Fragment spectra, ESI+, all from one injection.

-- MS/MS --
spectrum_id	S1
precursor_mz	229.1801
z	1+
95.050;211 (C6H7O+)
95.086;245 (C7H11+)
99.044;160 (C5H7O2+)
99.081;224 (C6H11O+)
109.101;999 (C8H13+)
135.117;115 (C10H15+)
137.096;244
155.060;452
155.105;130
183.058;95
Annotation: Likely formula C13H24O3 ([M+H]+, ion C13H25O3+). Confidence 0.94. Observed at 3.6 min.

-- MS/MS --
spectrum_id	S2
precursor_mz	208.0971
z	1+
79.055;227 (C6H7+)
80.050;201 (C5H6N+)
105.057;299 (C7H7N+•)
106.065;946 (C7H8N+)
108.045;927 (C6H6NO+)
119.047;122
134.060;999 (C8H8NO+)
149.022;124
152.071;159 (C8H10NO2+)
177.053;200
Annotation: Composition C11H14NO3+; not identified further. Confidence 1.00. Observed at 3.7 min.

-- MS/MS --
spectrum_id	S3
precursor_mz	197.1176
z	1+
91.054;274 (C7H7+)
93.070;119 (C7H9+)
105.070;540 (C8H9+)
107.086;381 (C8H11+)
119.085;115 (C9H11+)
133.101;999 (C10H13+)
134.105;87
135.117;135 (C10H15+)
161.097;241 (C11H13O+)
179.107;331 (C11H15O2+)
Annotation: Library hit: Loliolide; C11H16O3; [M+H]+; C1(=O)C=C2C(C)(C)CC(O)CC2(C)O1. (Organoheterocyclic compounds > Benzofurans). Observed at 3.7 min.

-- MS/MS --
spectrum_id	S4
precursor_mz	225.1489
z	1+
99.045;999 (C5H7O2+)
105.070;236 (C8H9+)
107.086;613 (C8H11+)
109.063;175
123.081;260 (C8H11O+)
123.118;259 (C9H15+)
126.055;190
149.097;297 (C10H13O+)
167.070;298 (C9H11O3+)
183.137;230
Annotation: Composition C13H21O3+; not identified further. Confidence 1.00. Observed at 4.0 min.

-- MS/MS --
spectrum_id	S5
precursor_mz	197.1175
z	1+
91.054;284 (C7H7+)
93.070;110 (C7H9+)
105.070;569 (C8H9+)
107.085;403 (C8H11+)
119.085;114 (C9H11+)
133.101;999 (C10H13+)
135.116;139 (C10H15+)
146.073;92
161.096;255 (C11H13O+)
179.107;373 (C11H15O2+)
Annotation: Level 2: Loliolide | C11H16O3 | [M+H]+ | CC12CC(O)CC(C)(C)C1=CC(=O)O2. Compound class: Organoheterocyclic compounds / Benzofurans. Observed at 3.7 min.

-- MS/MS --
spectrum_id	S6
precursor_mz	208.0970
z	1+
79.055;318 (C6H7+)
80.050;152 (C5H6N+)
95.049;93 (C6H7O+)
104.050;75 (C7H6N+)
105.057;248 (C7H7N+•)
106.065;999 (C7H8N+)
108.045;855 (C6H6NO+)
134.060;934 (C8H8NO+)
136.074;93
152.071;136 (C8H10NO2+)
Annotation: Composition C11H14NO3+; not identified further. Confidence 1.00. Observed at 3.6 min.

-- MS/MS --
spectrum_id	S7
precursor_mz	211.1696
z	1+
81.070;225 (C6H9+)
95.050;795 (C6H7O+)
95.087;293 (C7H11+)
99.081;355 (C6H11O+)
106.065;254
107.068;248
108.045;398
109.048;295
109.101;999 (C8H13+)
137.096;785 (C9H13O+)
Annotation: Composition C13H23O2+; not identified further. Confidence 0.98. Observed at 3.6 min.
Candidates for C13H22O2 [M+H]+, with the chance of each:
- Octahydro-2,5,5,8a-tetramethyl-7H-1-benzopyran-7-one, CC1CCC2C(C)(C)CC(=O)CC2(C)O1 (8%)
- [(2E,4E)-hexa-2,4-dienyl] heptanoate, CC=CC=CCOC(=O)CCCCCC (7%)
- none of these (85%)

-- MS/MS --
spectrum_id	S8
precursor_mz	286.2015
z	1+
101.059;124 (C5H9O2+)
109.101;96 (C8H13+)
127.076;131 (C7H11O2+)
137.060;105 (C8H9O2+)
137.096;310 (C9H13O+)
152.083;105 (C9H12O2+•)
165.091;139
225.113;232
227.128;999 (C12H19O4+)
228.132;120
Annotation: Composition C15H28NO4+; not identified further. Confidence 0.99. Observed at 3.7 min.

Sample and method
Source given for the study: food metagenome
Mass spectrometer: maXis
Food category: food_source_plant
Extract: ethanol-water (19:1)
Method: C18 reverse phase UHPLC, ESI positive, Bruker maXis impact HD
Material: paprika_ground
Setting: solid material, frozen
Data set: GFOP - Food - Beverage - Data set 1
